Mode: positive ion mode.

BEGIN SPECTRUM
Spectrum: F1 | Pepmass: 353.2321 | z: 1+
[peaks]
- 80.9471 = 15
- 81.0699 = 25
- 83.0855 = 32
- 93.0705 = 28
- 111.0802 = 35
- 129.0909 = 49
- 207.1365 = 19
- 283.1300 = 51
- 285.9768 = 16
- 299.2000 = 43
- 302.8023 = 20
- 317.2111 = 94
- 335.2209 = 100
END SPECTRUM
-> Ion formula C20H33O5+; adduct and structure open. Confidence 1.00. Eluted at 12.0 min. Energy setting: 32.
Fragment ions: 335.2209 C20H31O4+ | 317.2111 C20H29O3+ | 299.2000 C20H27O2+ | 129.0909 C7H13O2+ | 111.0802 C7H11O+ | 93.0705 C7H9+ | 83.0855 C6H11+ | 81.0699 C6H9+

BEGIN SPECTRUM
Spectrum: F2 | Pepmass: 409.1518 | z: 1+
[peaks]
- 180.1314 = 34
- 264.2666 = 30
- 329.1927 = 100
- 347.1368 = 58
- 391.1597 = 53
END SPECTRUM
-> Unknown. Eluted at 12.0 min. Energy setting: 32.

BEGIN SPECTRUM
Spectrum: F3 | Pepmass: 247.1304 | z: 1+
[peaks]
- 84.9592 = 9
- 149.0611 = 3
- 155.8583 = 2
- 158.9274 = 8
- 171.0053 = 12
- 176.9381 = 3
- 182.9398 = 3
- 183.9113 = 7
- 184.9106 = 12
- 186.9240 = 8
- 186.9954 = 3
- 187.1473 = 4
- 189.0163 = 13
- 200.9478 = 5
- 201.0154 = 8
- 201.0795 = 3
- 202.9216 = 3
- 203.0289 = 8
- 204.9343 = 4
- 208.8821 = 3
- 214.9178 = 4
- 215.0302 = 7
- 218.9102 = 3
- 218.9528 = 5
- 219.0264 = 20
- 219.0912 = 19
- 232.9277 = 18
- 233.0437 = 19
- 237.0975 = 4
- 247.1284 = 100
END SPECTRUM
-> Unknown. Eluted at 12.1 min. Energy setting: 32.

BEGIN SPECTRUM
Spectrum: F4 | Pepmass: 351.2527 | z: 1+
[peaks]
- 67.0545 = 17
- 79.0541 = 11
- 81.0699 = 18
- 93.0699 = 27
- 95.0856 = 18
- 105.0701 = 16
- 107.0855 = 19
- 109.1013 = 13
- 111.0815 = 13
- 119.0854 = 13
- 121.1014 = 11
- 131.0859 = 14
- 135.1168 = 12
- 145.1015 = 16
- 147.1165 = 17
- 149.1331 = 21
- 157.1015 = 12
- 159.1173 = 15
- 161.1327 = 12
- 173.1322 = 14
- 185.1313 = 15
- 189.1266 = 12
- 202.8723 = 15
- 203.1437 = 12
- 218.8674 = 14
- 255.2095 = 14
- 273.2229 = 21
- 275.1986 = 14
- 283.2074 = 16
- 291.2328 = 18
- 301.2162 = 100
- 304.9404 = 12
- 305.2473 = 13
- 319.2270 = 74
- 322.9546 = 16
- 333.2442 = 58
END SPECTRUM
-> Ion formula C21H35O4+; adduct and structure open. Confidence 1.00. Eluted at 12.1 min. Energy setting: 32.
Fragment ions: 319.2270 C20H31O3+ | 305.2473 C20H33O2+ | 301.2162 C20H29O2+ | 291.2328 C19H31O2+ | 203.1437 C14H19O+ | 189.1266 C13H17O+ | 173.1322 C13H17+ | 161.1327 C12H17+ | 159.1173 C12H15+ | 157.1015 C12H13+ | 149.1331 C11H17+ | 147.1165 C11H15+ | 145.1015 C11H13+ | 135.1168 C10H15+ | 131.0859 C10H11+ | 121.1014 C9H13+ | 119.0854 C9H11+ | 109.1013 C8H13+ | 107.0855 C8H11+ | 105.0701 C8H9+ | 95.0856 C7H11+ | 93.0699 C7H9+ | 81.0699 C6H9+ | 79.0541 C6H7+ | 67.0545 C5H7+

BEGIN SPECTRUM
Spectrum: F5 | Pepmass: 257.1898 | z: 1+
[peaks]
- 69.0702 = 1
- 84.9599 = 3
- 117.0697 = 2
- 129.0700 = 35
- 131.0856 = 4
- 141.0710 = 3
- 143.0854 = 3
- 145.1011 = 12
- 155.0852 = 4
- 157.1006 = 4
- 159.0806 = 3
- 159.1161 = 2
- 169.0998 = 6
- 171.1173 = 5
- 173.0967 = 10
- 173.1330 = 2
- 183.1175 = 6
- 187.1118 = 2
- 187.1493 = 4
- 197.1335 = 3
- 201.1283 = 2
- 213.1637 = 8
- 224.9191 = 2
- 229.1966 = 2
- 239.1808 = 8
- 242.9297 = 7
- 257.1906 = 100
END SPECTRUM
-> Ion formula C18H25O+; adduct and structure open. Confidence 1.00. Eluted at 12.0 min. Energy setting: 32.
Fragment ions: 257.1906 C18H25O+ precursor | 213.1637 C16H21+ | 201.1283 C14H17O+ | 197.1335 C15H17+ | 187.1118 C13H15O+ | 183.1175 C14H15+ | 173.1330 C13H17+ | 173.0967 C12H13O+ | 171.1173 C13H15+ | 159.1161 C12H15+ | 159.0806 C11H11O+ | 157.1006 C12H13+ | 155.0852 C12H11+ | 145.1011 C11H13+ | 143.0854 C11H11+ | 131.0856 C10H11+ | 129.0700 C10H9+ | 117.0697 C9H9+ | 69.0702 C5H9+

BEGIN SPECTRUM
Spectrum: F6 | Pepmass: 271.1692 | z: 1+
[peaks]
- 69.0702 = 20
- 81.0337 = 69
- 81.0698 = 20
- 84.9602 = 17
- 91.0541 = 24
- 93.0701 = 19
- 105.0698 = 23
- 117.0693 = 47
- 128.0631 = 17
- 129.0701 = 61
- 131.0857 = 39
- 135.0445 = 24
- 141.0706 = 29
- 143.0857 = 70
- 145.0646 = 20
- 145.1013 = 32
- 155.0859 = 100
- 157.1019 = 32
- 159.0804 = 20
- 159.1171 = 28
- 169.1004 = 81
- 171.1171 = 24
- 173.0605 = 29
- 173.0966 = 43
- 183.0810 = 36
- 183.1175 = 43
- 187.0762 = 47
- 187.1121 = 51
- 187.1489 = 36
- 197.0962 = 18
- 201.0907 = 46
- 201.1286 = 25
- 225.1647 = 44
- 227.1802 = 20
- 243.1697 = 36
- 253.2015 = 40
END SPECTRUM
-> Ion formula C18H23O2+; adduct and structure open. May be an in-source fragment. Confidence 0.99. Eluted at 12.0 min. Energy setting: 32.
Fragment ions: 227.1802 C17H23+ | 225.1647 C17H21+ | 201.0907 C13H13O2+ | 197.0962 C14H13O+ | 187.1489 C14H19+ | 187.1121 C13H15O+ | 187.0762 C12H11O2+ | 183.1175 C14H15+ | 183.0810 C13H11O+ | 173.0966 C12H13O+ | 173.0605 C11H9O2+ | 171.1171 C13H15+ | 169.1004 C13H13+ | 159.1171 C12H15+ | 159.0804 C11H11O+ | 157.1019 C12H13+ | 155.0859 C12H11+ | 145.1013 C11H13+ | 145.0646 C10H9O+ | 143.0857 C11H11+ | 141.0706 C11H9+ | 135.0445 C8H7O2+ | 131.0857 C10H11+ | 129.0701 C10H9+ | 128.0631 C10H8+• | 117.0693 C9H9+ | 105.0698 C8H9+ | 93.0701 C7H9+ | 91.0541 C7H7+ | 81.0698 C6H9+ | 81.0337 C5H5O+ | 69.0702 C5H9+

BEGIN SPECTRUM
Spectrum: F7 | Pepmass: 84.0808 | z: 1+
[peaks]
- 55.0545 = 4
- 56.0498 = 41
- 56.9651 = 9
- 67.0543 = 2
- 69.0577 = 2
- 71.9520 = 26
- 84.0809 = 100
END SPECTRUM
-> Ion formula C5H10N+; adduct and structure open. Confidence 1.00. Eluted at 12.1 min. Energy setting: 32.
Fragment ions: 84.0809 C5H10N+ precursor | 67.0543 C5H7+ | 56.0498 C3H6N+ | 55.0545 C4H7+
Ranked candidates: Prolinol, OCC1CCCN1 as [M+H-H2O]+ 0.19 | piperidin-3-ol, OC1CCCNC1 as [M+H-H2O]+ 0.10 | Tetrahydropyridine, C1=CNCCC1 as [M+H]+ 0.05 | none of these 0.66

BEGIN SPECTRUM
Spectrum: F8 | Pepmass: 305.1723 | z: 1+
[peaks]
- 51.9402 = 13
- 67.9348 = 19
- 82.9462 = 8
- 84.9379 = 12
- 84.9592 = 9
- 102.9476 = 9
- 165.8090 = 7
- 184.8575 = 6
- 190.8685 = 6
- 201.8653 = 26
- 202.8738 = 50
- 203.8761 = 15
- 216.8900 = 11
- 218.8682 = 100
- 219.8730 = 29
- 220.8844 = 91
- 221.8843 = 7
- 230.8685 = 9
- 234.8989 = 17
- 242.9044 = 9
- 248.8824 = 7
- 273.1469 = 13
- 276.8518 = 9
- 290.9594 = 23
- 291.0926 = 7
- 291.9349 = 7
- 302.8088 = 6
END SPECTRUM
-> Not annotated. Eluted at 12.0 min. Energy setting: 32.

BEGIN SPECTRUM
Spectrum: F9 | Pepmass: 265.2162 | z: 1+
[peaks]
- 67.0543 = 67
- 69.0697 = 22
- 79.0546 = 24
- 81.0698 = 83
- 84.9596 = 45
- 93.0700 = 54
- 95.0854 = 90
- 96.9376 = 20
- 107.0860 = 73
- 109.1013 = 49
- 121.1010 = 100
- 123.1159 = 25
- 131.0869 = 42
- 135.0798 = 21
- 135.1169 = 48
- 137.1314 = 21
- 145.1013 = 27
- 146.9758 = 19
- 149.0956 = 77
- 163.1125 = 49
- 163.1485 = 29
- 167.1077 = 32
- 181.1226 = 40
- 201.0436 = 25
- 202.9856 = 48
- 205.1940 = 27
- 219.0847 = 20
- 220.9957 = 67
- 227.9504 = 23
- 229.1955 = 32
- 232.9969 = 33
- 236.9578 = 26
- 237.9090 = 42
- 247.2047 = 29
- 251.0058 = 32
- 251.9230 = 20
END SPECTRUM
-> Ion formula C17H29O2+; adduct and structure open. Confidence 1.00. Eluted at 12.0 min. Energy setting: 32.
Fragment ions: 229.1955 C17H25+ | 181.1226 C11H17O2+ | 167.1077 C10H15O2+ | 163.1485 C12H19+ | 163.1125 C11H15O+ | 149.0956 C10H13O+ | 145.1013 C11H13+ | 135.1169 C10H15+ | 135.0798 C9H11O+ | 123.1159 C9H15+ | 121.1010 C9H13+ | 109.1013 C8H13+ | 107.0860 C8H11+ | 95.0854 C7H11+ | 93.0700 C7H9+ | 81.0698 C6H9+ | 79.0546 C6H7+ | 69.0697 C5H9+ | 67.0543 C5H7+

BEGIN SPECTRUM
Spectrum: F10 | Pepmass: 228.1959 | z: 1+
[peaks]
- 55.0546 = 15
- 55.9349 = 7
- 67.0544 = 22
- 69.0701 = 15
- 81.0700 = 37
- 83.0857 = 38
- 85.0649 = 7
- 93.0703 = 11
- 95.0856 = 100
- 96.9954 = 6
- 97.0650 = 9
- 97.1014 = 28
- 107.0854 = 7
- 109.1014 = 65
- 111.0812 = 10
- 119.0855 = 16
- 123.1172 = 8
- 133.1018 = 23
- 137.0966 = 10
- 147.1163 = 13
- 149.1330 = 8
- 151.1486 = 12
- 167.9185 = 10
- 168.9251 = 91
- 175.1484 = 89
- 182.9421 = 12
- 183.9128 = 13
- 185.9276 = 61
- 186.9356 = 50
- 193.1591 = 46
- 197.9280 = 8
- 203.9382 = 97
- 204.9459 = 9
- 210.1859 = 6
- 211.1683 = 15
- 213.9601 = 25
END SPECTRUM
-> Ion formula C13H26NO2+; adduct and structure open. Confidence 0.99. Eluted at 12.1 min. Energy setting: 32.
Fragment ions: 210.1859 C13H24NO+ | 193.1591 C13H21O+ | 175.1484 C13H19+ | 151.1486 C11H19+ | 149.1330 C11H17+ | 147.1163 C11H15+ | 133.1018 C10H13+ | 123.1172 C9H15+ | 119.0855 C9H11+ | 111.0812 C7H11O+ | 109.1014 C8H13+ | 107.0854 C8H11+ | 97.1014 C7H13+ | 97.0650 C6H9O+ | 95.0856 C7H11+ | 93.0703 C7H9+ | 85.0649 C5H9O+ | 83.0857 C6H11+ | 81.0700 C6H9+ | 69.0701 C5H9+ | 67.0544 C5H7+ | 55.0546 C4H7+

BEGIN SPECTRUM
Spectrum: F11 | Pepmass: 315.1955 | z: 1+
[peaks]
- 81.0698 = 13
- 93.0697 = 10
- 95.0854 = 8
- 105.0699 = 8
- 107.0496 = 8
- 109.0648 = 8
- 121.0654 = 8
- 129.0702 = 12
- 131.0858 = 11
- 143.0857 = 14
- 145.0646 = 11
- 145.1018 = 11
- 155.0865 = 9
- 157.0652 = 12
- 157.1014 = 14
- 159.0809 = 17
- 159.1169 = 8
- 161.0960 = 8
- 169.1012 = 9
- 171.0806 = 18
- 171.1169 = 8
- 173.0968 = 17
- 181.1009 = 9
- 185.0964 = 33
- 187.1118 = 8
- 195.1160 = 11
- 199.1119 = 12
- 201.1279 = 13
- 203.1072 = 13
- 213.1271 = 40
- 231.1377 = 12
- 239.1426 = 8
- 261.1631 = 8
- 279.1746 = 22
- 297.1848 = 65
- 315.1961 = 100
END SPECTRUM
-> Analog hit: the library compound | CCCCC=CC=CC1=C(C=CCCCCC(=O)O)CCC1=O | [M+H]+ | delta -2.0157 | -H2. Formula C20H26O3, [M+H]+. The link is tentative. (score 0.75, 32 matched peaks). Eluted at 12.0 min. Energy setting: 32.
Fragment ions: 315.1961 C20H27O3+ precursor | 297.1848 C20H25O2+ | 279.1746 C20H23O+ | 213.1271 C15H17O+ | 203.1072 C13H15O2+ | 201.1279 C14H17O+ | 199.1119 C14H15O+ | 187.1118 C13H15O+ | 185.0964 C13H13O+ | 181.1009 C14H13+ | 173.0968 C12H13O+ | 171.1169 C13H15+ | 171.0806 C12H11O+ | 169.1012 C13H13+ | 161.0960 C11H13O+ | 159.0809 C11H11O+ | 157.1014 C12H13+ | 157.0652 C11H9O+ | 155.0865 C12H11+ | 145.1018 C11H13+ | 145.0646 C10H9O+ | 143.0857 C11H11+ | 131.0858 C10H11+ | 129.0702 C10H9+ | 121.0654 C8H9O+ | 107.0496 C7H7O+ | 105.0699 C8H9+ | 95.0854 C7H11+ | 93.0697 C7H9+ | 81.0698 C6H9+

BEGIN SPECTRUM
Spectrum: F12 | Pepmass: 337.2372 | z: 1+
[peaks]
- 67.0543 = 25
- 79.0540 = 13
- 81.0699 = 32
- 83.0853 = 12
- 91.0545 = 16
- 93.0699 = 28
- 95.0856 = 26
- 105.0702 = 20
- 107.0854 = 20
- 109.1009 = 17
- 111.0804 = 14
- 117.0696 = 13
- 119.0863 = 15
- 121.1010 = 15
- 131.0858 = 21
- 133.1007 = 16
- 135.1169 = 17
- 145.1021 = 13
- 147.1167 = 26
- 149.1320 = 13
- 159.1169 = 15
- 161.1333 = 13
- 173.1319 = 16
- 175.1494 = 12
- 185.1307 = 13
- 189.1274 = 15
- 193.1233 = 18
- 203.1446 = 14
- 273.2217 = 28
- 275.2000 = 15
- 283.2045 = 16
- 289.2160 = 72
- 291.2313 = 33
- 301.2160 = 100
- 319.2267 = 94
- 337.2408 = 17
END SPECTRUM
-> Ion formula C20H33O4+; adduct and structure open. Confidence 1.00. Eluted at 12.1 min. Energy setting: 32.
Fragment ions: 337.2408 C20H33O4+ precursor | 319.2267 C20H31O3+ | 301.2160 C20H29O2+ | 291.2313 C19H31O2+ | 289.2160 C19H29O2+ | 275.2000 C18H27O2+ | 273.2217 C19H29O+ | 193.1233 C12H17O2+ | 189.1274 C13H17O+ | 173.1319 C13H17+ | 161.1333 C12H17+ | 159.1169 C12H15+ | 149.1320 C11H17+ | 147.1167 C11H15+ | 145.1021 C11H13+ | 135.1169 C10H15+ | 133.1007 C10H13+ | 131.0858 C10H11+ | 121.1010 C9H13+ | 119.0863 C9H11+ | 117.0696 C9H9+ | 111.0804 C7H11O+ | 109.1009 C8H13+ | 107.0854 C8H11+ | 105.0702 C8H9+ | 95.0856 C7H11+ | 93.0699 C7H9+ | 91.0545 C7H7+ | 83.0853 C6H11+ | 81.0699 C6H9+ | 79.0540 C6H7+ | 67.0543 C5H7+

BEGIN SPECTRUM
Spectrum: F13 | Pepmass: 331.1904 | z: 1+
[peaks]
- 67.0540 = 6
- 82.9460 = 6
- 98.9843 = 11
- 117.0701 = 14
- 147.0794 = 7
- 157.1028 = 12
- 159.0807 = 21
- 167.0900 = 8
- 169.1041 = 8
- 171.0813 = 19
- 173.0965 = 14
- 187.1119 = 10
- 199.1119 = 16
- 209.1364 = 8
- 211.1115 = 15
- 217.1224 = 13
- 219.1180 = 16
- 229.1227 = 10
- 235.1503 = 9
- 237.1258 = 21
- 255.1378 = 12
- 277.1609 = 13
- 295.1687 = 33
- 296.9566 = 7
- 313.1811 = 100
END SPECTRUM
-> Unassigned. Eluted at 12.0 min. Energy setting: 32.

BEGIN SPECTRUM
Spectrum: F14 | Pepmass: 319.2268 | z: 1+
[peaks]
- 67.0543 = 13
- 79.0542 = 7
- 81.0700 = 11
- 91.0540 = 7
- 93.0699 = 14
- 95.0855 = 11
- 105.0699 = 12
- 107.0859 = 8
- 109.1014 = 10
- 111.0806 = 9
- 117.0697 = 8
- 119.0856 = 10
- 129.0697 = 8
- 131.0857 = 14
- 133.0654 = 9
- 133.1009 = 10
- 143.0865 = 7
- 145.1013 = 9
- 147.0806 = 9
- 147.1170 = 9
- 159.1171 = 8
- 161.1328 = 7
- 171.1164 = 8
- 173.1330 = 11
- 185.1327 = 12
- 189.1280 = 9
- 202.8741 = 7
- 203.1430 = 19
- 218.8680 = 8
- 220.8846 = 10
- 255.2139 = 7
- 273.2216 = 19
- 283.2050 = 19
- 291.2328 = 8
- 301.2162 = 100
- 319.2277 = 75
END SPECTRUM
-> Ion formula C20H31O3+; adduct and structure open. Confidence 1.00. Eluted at 12.1 min. Energy setting: 32.
Fragment ions: 319.2277 C20H31O3+ precursor | 301.2162 C20H29O2+ | 291.2328 C19H31O2+ | 283.2050 C20H27O+ | 273.2216 C19H29O+ | 203.1430 C14H19O+ | 189.1280 C13H17O+ | 185.1327 C14H17+ | 173.1330 C13H17+ | 171.1164 C13H15+ | 161.1328 C12H17+ | 159.1171 C12H15+ | 147.1170 C11H15+ | 147.0806 C10H11O+ | 145.1013 C11H13+ | 143.0865 C11H11+ | 133.1009 C10H13+ | 133.0654 C9H9O+ | 131.0857 C10H11+ | 129.0697 C10H9+ | 119.0856 C9H11+ | 117.0697 C9H9+ | 111.0806 C7H11O+ | 109.1014 C8H13+ | 107.0859 C8H11+ | 105.0699 C8H9+ | 95.0855 C7H11+ | 93.0699 C7H9+ | 91.0540 C7H7+ | 81.0700 C6H9+ | 79.0542 C6H7+ | 67.0543 C5H7+

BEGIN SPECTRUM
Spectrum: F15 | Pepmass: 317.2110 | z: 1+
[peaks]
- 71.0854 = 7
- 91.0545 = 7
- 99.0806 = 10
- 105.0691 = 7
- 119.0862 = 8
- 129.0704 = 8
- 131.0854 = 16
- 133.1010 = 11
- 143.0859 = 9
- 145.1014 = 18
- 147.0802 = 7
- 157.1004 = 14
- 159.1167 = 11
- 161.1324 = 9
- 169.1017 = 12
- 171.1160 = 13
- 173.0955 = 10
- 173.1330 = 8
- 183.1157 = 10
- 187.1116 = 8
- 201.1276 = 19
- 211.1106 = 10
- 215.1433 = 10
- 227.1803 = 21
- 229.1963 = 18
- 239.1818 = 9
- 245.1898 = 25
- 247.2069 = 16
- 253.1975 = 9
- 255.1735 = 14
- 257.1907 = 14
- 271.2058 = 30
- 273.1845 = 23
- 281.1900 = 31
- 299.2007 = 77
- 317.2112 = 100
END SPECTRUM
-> Ion formula C20H29O3+; adduct and structure open. Confidence 1.00. Eluted at 12.0 min. Energy setting: 32.
Fragment ions: 317.2112 C20H29O3+ precursor | 299.2007 C20H27O2+ | 281.1900 C20H25O+ | 273.1845 C18H25O2+ | 271.2058 C19H27O+ | 257.1907 C18H25O+ | 245.1898 C17H25O+ | 227.1803 C17H23+ | 215.1433 C15H19O+ | 201.1276 C14H17O+ | 187.1116 C13H15O+ | 173.1330 C13H17+ | 173.0955 C12H13O+ | 171.1160 C13H15+ | 169.1017 C13H13+ | 161.1324 C12H17+ | 159.1167 C12H15+ | 157.1004 C12H13+ | 147.0802 C10H11O+ | 145.1014 C11H13+ | 143.0859 C11H11+ | 133.1010 C10H13+ | 131.0854 C10H11+ | 129.0704 C10H9+ | 119.0862 C9H11+ | 105.0691 C8H9+ | 99.0806 C6H11O+ | 91.0545 C7H7+ | 71.0854 C5H11+

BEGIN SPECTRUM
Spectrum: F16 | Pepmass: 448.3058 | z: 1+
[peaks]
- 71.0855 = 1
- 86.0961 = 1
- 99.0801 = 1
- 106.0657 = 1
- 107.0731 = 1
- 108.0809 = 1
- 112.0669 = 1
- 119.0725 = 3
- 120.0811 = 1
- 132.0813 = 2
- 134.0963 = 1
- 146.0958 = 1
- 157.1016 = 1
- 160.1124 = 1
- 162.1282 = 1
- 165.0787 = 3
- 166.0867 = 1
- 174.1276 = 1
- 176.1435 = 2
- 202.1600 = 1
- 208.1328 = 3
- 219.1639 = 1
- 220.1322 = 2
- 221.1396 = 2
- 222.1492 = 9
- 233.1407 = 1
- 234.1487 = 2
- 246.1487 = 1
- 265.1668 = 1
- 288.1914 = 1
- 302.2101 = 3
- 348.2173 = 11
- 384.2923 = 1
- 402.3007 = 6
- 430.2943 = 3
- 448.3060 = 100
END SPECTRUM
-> Ion formula C26H42NO5+; adduct and structure open. Confidence 0.97. Eluted at 12.1 min. Energy setting: 32.
Fragment ions: 448.3060 C26H42NO5+ precursor | 430.2943 C26H40NO4+ | 402.3007 C25H40NO3+ | 348.2173 C20H30NO4+ | 265.1668 C15H23NO3+• | 246.1487 C15H20NO2+ | 234.1487 C14H20NO2+ | 233.1407 C14H19NO2+• | 222.1492 C13H20NO2+ | 208.1328 C12H18NO2+ | 202.1600 C14H20N+ | 176.1435 C12H18N+ | 174.1276 C12H16N+ | 166.0867 C9H12NO2+ | 165.0787 C9H11NO2+• | 162.1282 C11H16N+ | 160.1124 C11H14N+ | 157.1016 C12H13+ | 146.0958 C10H12N+ | 134.0963 C9H12N+ | 132.0813 C9H10N+ | 120.0811 C8H10N+ | 119.0725 C8H9N+• | 108.0809 C7H10N+ | 107.0731 C7H9N+• | 106.0657 C7H8N+ | 99.0801 C6H11O+ | 86.0961 C5H12N+ | 71.0855 C5H11+

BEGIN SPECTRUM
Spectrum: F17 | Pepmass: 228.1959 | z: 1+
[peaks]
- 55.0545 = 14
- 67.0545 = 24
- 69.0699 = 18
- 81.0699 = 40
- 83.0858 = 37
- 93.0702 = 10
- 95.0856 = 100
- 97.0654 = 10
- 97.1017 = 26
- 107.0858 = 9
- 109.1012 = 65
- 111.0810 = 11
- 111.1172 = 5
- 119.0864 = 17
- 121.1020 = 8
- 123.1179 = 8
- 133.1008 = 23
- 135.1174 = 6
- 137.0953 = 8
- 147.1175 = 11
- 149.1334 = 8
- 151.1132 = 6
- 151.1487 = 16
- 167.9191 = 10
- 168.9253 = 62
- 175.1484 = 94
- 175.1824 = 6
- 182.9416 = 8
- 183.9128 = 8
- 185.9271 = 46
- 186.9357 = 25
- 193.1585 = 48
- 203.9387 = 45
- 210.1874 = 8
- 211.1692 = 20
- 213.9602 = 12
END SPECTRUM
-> Ion formula C13H26NO2+; adduct and structure open. Confidence 0.99. Eluted at 12.0 min. Energy setting: 32.
Fragment ions: 211.1692 C13H23O2+ | 193.1585 C13H21O+ | 175.1484 C13H19+ | 151.1487 C11H19+ | 149.1334 C11H17+ | 147.1175 C11H15+ | 135.1174 C10H15+ | 133.1008 C10H13+ | 123.1179 C9H15+ | 121.1020 C9H13+ | 119.0864 C9H11+ | 111.1172 C8H15+ | 111.0810 C7H11O+ | 109.1012 C8H13+ | 107.0858 C8H11+ | 97.1017 C7H13+ | 97.0654 C6H9O+ | 95.0856 C7H11+ | 93.0702 C7H9+ | 83.0858 C6H11+ | 81.0699 C6H9+ | 69.0699 C5H9+ | 67.0545 C5H7+ | 55.0545 C4H7+

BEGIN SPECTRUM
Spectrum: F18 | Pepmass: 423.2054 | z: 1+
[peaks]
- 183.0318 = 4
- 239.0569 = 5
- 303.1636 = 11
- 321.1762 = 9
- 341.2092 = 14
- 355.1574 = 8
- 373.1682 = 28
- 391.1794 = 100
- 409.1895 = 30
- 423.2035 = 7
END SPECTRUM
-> No annotation. Eluted at 12.0 min. Energy setting: 32.

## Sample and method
Species: Homo sapiens
Acquired on: Thermo Q Exactive HF-X Orbitrap
Preparation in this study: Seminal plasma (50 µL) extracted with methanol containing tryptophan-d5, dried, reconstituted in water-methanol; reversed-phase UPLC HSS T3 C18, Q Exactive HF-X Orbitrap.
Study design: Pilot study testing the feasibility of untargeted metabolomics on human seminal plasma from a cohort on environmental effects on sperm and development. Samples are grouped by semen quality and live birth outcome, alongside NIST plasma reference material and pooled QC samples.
This injection: material: seminal plasma; birth outcome: Not-live birth; clinical group: normal semen quality; seminal quality: NSQ
Title: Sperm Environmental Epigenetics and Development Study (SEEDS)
